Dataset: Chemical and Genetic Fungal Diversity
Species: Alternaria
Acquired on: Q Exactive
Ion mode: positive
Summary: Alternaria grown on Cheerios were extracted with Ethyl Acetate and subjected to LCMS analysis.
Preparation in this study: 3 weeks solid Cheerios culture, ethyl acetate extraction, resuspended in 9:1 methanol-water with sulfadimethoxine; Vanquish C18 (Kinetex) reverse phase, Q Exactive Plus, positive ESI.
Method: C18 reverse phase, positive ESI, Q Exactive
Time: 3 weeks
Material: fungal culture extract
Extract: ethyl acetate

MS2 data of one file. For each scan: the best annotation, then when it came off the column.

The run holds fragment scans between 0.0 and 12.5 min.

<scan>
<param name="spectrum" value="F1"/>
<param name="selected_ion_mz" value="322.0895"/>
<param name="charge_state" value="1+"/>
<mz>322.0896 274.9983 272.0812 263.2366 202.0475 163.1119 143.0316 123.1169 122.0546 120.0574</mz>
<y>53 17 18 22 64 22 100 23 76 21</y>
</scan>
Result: C13H17NNaO7+; most likely C13H17NO7 as [M+Na]+. No structure assigned. Retention time: 1.8 min.
Ranked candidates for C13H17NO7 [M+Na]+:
- O=CC(Nc1ccc(C(=O)O)cc1)C(O)C(O)C(O)CO (in silico): 0.11
- Nc1ccc(C(=O)OC(C=O)C(O)C(O)C(O)CO)cc1: 0.04
- O=C(O)c1ccccc1NC1OC(CO)C(O)C(O)C1O: 0.03
- none of these: 0.82
Fragment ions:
- 322.0896 precursor
- 202.0475 C9H9NNaO3+
- 163.1119 C11H15O+
- 143.0316 C4H8NaO4+
- 123.1169 C9H15+
- 120.0574 C8H8O+•

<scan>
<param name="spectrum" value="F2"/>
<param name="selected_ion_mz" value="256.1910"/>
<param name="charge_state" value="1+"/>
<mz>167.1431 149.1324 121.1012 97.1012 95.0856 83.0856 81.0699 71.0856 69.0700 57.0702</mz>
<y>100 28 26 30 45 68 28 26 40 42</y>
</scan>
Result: The ion is C14H26NO3+. Retention time: 1.0 min.
Fragment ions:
- 167.1431 C11H19O+
- 149.1324 C11H17+
- 97.1012 C7H13+
- 95.0856 C7H11+
- 83.0856 C6H11+
- 81.0699 C6H9+
- 71.0856 C5H11+
- 69.0700 C5H9+
- 57.0702 C4H9+

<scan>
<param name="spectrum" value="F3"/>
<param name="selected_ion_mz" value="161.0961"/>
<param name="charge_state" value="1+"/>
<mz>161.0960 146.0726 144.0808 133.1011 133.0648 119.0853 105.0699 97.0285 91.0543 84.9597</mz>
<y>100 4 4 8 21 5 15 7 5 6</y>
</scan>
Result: The ion is C11H13O+. Retention time: 1.2 min.
Fragment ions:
- 161.0960 precursor
- 146.0726 C10H10O+•
- 133.1011 C10H13+
- 133.0648 C9H9O+
- 119.0853 C9H11+
- 105.0699 C8H9+
- 91.0543 C7H7+

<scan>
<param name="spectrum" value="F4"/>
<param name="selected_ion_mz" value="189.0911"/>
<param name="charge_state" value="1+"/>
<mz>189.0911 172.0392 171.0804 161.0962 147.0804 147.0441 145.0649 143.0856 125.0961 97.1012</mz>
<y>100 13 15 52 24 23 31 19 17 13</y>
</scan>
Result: The ion is C12H13O2+. Retention time: 1.7 min.
Fragment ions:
- 189.0911 precursor
- 171.0804 C12H11O+
- 161.0962 C11H13O+
- 147.0804 C10H11O+
- 147.0441 C9H7O2+
- 145.0649 C10H9O+
- 143.0856 C11H11+

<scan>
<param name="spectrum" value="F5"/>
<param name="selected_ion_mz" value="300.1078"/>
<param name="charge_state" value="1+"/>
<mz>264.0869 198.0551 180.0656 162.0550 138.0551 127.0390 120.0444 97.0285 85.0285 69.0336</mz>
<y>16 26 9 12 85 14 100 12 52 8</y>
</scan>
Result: C13H18NO7+; most likely C13H17NO7 as [M+H]+. No structure assigned. Retention time: 2.3 min.
Ranked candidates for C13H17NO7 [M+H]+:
- O=C(O)c1ccccc1NC1OC(CO)C(O)C(O)C1O: 0.36
- anthraniloyl-O-glucose, Nc1ccccc1C(=O)OC1OC(CO)C(O)C(O)C1O: 0.05
- none of these: 0.59
Fragment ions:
- 264.0869 C13H14NO5+
- 198.0551 C12H8NO2+
- 180.0656 C9H10NO3+
- 162.0550 C9H8NO2+
- 138.0551 C7H8NO2+
- 127.0390 C6H7O3+
- 120.0444 C7H6NO+
- 97.0285 C5H5O2+
- 85.0285 C4H5O2+
- 69.0336 C4H5O+
